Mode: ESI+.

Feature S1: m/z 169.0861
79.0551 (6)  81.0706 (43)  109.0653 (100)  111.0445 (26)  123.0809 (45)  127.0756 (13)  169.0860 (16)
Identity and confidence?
Likely formula C9H12O3 ([M+H]+, ion C9H13O3+). Confidence 0.96. Retention 9.4 min.
Ranked candidates for C9H12O3 [M+H]+: 3-methyl-2-(3-oxobutyl)-2H-furan-5-one, CC(=O)CCC1OC(=O)C=C1C 0.23 | 3,5-dimethyl-5-(2-oxopropyl)furan-2-one, CC(=O)CC1(C)C=C(C)C(=O)O1 0.10 | CC(=O)CCC1=C(C)COC1=O (in silico) 0.05 | not listed 0.62

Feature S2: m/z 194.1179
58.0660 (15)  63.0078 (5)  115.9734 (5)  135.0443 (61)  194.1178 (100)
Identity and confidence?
Likely formula C11H15NO2 ([M+H]+, ion C11H16NO2+). Confidence 0.90. Retention 9.5 min.
Ranked candidates for C11H15NO2 [M+H]+: 1,3-Benzodioxolylbutanamine, CCC(N)Cc1ccc2c(c1)OCO2 0.13 | CNC(C)Cc1cccc(C(=O)O)c1 (in silico) 0.05 | 3-[[ethyl(methyl)amino]methyl]benzoic acid, CCN(C)Cc1cccc(C(=O)O)c1 0.04 | not listed 0.78

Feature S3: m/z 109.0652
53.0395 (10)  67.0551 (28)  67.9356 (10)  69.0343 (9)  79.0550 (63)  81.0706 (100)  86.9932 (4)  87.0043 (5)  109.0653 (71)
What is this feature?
Main product ions: 81.0706 C6H9+, 79.0550 C6H7+, 67.0551 C5H7+. Ion formula C7H9O+; adduct and structure open. Confidence 1.00. Retention 9.6 min.

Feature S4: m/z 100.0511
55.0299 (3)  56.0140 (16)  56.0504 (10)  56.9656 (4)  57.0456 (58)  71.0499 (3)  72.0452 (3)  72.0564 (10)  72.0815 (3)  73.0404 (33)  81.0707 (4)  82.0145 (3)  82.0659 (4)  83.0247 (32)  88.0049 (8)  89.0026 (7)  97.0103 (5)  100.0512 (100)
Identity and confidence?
Assigned ions: 73.0404 C2H5N2O+, 57.0456 C2H5N2+. Likely formula C3H5N3O ([M+H]+, ion C3H6N3O+). Confidence 0.92. Retention 9.9 min.

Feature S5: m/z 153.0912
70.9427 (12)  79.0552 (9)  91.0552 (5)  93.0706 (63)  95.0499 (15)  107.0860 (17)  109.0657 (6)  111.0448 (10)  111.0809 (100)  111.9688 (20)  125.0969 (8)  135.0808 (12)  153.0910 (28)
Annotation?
Fragments: 111.0809 C7H11O+, 107.0860 C8H11+, 93.0706 C7H9+. Ion formula C9H13O2+; adduct and structure open. Confidence 0.99. Retention 10.0 min.

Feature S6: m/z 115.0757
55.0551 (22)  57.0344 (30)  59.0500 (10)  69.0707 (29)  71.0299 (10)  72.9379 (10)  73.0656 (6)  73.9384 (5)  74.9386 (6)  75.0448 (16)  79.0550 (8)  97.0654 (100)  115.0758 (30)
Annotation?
Main product ions: 97.0654 C6H9O+, 57.0344 C3H5O+. Likely formula C6H10O2 ([M+H]+, ion C6H11O2+). Confidence 0.97. Retention 10.1 min.
Ranked candidates for C6H10O2 [M+H]+: Hexane-2,5-dione, CC(=O)CCC(C)=O 0.05 | 4-hydroxyhex-4-en-2-one, CC=C(O)CC(C)=O 0.05 | 1-prop-1-en-2-yloxypropan-2-one, C=C(C)OCC(C)=O 0.04 | not listed 0.86

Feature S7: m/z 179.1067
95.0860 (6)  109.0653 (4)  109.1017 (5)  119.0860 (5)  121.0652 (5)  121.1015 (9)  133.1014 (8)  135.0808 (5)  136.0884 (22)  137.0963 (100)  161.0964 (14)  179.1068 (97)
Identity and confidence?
Main product ions: 161.0964 C11H13O+, 137.0963 C9H13O+, 121.1015 C9H13+. Ion formula C11H15O2+; adduct and structure open. Class: Organooxygen compounds. Confidence 1.00. Retention 10.3 min.

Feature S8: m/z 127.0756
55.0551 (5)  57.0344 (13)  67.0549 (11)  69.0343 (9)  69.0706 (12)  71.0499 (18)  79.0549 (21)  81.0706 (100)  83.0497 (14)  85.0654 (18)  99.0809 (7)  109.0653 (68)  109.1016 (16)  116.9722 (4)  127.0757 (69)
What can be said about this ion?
Fragments: 109.0653 C7H9O+, 81.0706 C6H9+, 79.0549 C6H7+, 71.0499 C4H7O+. Likely formula C7H10O2 ([M+H]+, ion C7H11O2+). Confidence 0.90. Retention 10.4 min.

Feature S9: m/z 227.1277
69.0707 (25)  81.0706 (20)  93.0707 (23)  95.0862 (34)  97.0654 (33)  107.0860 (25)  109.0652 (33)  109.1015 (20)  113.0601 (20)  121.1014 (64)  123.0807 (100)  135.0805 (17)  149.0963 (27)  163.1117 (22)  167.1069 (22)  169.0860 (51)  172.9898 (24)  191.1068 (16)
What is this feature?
Peaks explained: 123.0807 C8H11O+, 121.1014 C9H13+. Likely formula C12H18O4 ([M+H]+, ion C12H19O4+). Confidence 0.74. Retention 10.4 min.

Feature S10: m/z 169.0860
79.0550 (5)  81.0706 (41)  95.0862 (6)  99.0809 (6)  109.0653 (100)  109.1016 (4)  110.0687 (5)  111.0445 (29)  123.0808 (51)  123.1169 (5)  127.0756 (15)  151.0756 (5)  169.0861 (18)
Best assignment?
Main product ions: 127.0756 C7H11O2+, 123.0808 C8H11O+, 111.0445 C6H7O2+, 109.0653 C7H9O+, 95.0862 C7H11+, 81.0706 C6H9+. Ion formula C9H13O3+; adduct and structure open. Confidence 1.00. Possibly an in-source product of S9. Retention 10.4 min.

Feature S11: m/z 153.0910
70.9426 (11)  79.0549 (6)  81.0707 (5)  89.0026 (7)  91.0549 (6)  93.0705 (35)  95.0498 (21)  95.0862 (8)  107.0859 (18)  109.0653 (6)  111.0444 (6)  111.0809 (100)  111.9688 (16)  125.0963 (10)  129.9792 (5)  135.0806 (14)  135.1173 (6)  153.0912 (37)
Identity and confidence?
Main product ions: 111.0809 C7H11O+, 107.0859 C8H11+, 95.0498 C6H7O+, 93.0705 C7H9+. Ion formula C9H13O2+; adduct and structure open. Confidence 1.00. Retention 10.6 min.

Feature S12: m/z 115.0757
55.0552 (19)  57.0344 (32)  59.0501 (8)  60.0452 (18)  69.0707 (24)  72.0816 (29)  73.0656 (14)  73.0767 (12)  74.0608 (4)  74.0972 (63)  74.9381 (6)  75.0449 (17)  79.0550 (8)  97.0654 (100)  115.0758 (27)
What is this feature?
Assigned ions: 97.0654 C6H9O+, 69.0707 C5H9+, 57.0344 C3H5O+, 55.0552 C4H7+. Likely formula C6H10O2 ([M+H]+, ion C6H11O2+). Confidence 0.93. Retention 13.9 min.
Ranked candidates for C6H10O2 [M+H]+: Hexane-2,5-dione, CC(=O)CCC(C)=O 0.09 | 4-hydroxyhex-4-en-2-one, CC=C(O)CC(C)=O 0.08 | 1-prop-1-en-2-yloxypropan-2-one, C=C(C)OCC(C)=O 0.04 | not listed 0.79

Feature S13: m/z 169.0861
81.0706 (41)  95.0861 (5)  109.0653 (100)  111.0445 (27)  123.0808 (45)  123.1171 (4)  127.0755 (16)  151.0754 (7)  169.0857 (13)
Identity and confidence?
Main product ions: 123.0808 C8H11O+, 109.0653 C7H9O+, 81.0706 C6H9+. Ion formula C9H13O3+; adduct and structure open. Confidence 1.00. Retention 13.9 min.

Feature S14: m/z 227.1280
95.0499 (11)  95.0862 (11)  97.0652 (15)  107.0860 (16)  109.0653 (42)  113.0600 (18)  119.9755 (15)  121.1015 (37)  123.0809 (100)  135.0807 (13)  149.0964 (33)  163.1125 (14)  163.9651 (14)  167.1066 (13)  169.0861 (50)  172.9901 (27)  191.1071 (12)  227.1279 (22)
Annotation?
Likely formula C12H18O4 ([M+H]+, ion C12H19O4+). Confidence 0.83. Retention 14.0 min.

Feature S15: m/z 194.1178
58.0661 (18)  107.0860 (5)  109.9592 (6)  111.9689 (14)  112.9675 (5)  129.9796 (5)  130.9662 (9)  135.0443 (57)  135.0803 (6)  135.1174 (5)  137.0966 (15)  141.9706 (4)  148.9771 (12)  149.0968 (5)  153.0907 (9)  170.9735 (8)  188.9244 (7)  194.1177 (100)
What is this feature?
Fragments: 153.0907 C9H13O2+, 137.0966 C9H13O+, 135.0443 C8H7O2+, 58.0661 C3H8N+. Likely formula C11H15NO2 ([M+H]+, ion C11H16NO2+). Confidence 0.94. Retention 14.5 min.

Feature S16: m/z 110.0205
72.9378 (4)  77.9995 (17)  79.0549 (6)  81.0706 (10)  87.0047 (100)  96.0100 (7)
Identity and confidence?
Not annotated. Retention 14.5 min.

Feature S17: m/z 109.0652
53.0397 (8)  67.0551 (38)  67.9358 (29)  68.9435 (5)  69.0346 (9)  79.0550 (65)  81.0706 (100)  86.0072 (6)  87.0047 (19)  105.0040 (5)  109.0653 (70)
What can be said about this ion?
Fragment formulas: 81.0706 C6H9+, 79.0550 C6H7+, 67.0551 C5H7+. Ion formula C7H9O+; adduct and structure open. Confidence 1.00. Retention 14.7 min.

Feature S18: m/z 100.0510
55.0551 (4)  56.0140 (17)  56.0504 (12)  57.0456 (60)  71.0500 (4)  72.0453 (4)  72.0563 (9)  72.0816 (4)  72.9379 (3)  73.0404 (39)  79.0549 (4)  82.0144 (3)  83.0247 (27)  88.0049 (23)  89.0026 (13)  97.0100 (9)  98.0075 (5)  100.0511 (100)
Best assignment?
Assigned ions: 83.0247 C3H3N2O+, 73.0404 C2H5N2O+, 57.0456 C2H5N2+, 56.0140 C2H2NO+. Likely formula C3H5N3O ([M+H]+, ion C3H6N3O+). Confidence 0.91. Retention 14.8 min.

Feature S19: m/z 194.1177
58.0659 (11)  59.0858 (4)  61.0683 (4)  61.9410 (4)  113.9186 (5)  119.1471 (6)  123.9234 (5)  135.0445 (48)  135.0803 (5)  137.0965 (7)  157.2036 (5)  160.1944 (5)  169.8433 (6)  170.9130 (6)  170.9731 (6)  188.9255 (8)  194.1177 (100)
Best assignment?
Fragments: 137.0965 C9H13O+, 135.0803 C9H11O+, 135.0445 C8H7O2+, 59.0858 C4H11+, 58.0659 C3H8N+. Likely formula C11H15NO2 ([M+H]+, ion C11H16NO2+). Confidence 0.95. Retention 15.0 min.
Ranked candidates for C11H15NO2 [M+H]+: 1,3-Benzodioxolylbutanamine, CCC(N)Cc1ccc2c(c1)OCO2 0.09 | CCC(N)Cc1ccc2cc1OCO2 0.05 | CNC(C)Cc1cccc(C(=O)O)c1 (in silico) 0.04 | not listed 0.82

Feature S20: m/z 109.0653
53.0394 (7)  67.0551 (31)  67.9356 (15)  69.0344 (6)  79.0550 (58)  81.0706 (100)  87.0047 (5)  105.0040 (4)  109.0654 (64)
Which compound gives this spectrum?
Main product ions: 81.0706 C6H9+, 79.0550 C6H7+, 69.0344 C4H5O+, 67.0551 C5H7+, 53.0394 C4H5+. Ion formula C7H9O+; adduct and structure open. Confidence 1.00. Retention 15.3 min.

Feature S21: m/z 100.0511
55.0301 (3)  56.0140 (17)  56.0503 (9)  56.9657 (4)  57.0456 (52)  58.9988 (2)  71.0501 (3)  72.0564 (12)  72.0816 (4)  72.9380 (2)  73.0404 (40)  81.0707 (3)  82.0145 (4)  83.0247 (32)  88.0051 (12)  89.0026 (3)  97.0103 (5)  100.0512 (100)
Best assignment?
Fragment formulas: 83.0247 C3H3N2O+, 73.0404 C2H5N2O+, 57.0456 C2H5N2+, 56.0140 C2H2NO+. Likely formula C3H5N3O ([M+H]+, ion C3H6N3O+). Confidence 0.92. Retention 15.3 min.

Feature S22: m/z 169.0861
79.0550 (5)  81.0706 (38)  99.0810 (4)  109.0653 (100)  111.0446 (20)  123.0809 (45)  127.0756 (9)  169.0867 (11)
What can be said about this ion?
Main product ions: 123.0809 C8H11O+, 109.0653 C7H9O+. Likely formula C9H12O3 ([M+H]+, ion C9H13O3+). Confidence 0.82. Retention 15.4 min.
Ranked candidates for C9H12O3 [M+H]+: 3-methyl-2-(3-oxobutyl)-2H-furan-5-one, CC(=O)CCC1OC(=O)C=C1C 0.09 | 3,5-dimethyl-5-(2-oxopropyl)furan-2-one, CC(=O)CC1(C)C=C(C)C(=O)O1 0.05 | CC(=O)CCC1=C(C)COC1=O (in silico) 0.04 | not listed 0.82

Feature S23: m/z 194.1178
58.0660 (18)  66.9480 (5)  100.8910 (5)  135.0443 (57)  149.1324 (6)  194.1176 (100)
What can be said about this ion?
Peaks explained: 135.0443 C8H7O2+, 58.0660 C3H8N+. Likely formula C11H15NO2 ([M+H]+, ion C11H16NO2+). Confidence 0.91. Retention 15.5 min.
Ranked candidates for C11H15NO2 [M+H]+: 1,3-Benzodioxolylbutanamine, CCC(N)Cc1ccc2c(c1)OCO2 0.18 | 3-[[ethyl(methyl)amino]methyl]benzoic acid, CCN(C)Cc1cccc(C(=O)O)c1 0.04 | CNC(C)Cc1cccc(C(=O)O)c1 (in silico) 0.03 | not listed 0.75

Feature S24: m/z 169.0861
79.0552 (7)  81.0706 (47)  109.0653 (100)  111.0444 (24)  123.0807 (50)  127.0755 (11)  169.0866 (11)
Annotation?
Likely formula C9H12O3 ([M+H]+, ion C9H13O3+). Confidence 0.96. Retention 15.9 min.
Ranked candidates for C9H12O3 [M+H]+: 3-methyl-2-(3-oxobutyl)-2H-furan-5-one, CC(=O)CCC1OC(=O)C=C1C 0.23 | 3,5-dimethyl-5-(2-oxopropyl)furan-2-one, CC(=O)CC1(C)C=C(C)C(=O)O1 0.10 | CC(=O)CCC1=C(C)COC1=O (in silico) 0.05 | not listed 0.62

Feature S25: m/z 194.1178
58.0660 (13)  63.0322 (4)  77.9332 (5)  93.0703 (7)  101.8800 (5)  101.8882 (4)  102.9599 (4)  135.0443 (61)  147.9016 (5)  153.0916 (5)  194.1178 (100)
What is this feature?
Fragments: 153.0916 C9H13O2+, 135.0443 C8H7O2+, 93.0703 C7H9+, 58.0660 C3H8N+. Likely formula C11H15NO2 ([M+H]+, ion C11H16NO2+). Confidence 0.95. Retention 16.0 min.
Ranked candidates for C11H15NO2 [M+H]+: 1,3-Benzodioxolylbutanamine, CCC(N)Cc1ccc2c(c1)OCO2 0.09 | CCC(N)Cc1ccc2cc1OCO2 0.04 | CNC(C)Cc1cccc(C(=O)O)c1 (in silico) 0.04 | not listed 0.83

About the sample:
Acquired on: Q Exactive
Run type: blank
Method: C18 RP-UHPLC, positive LC-MS/MS, Q Exactive
Project: SEED - Hyperbaric Follow-Up Nov 2020
Repository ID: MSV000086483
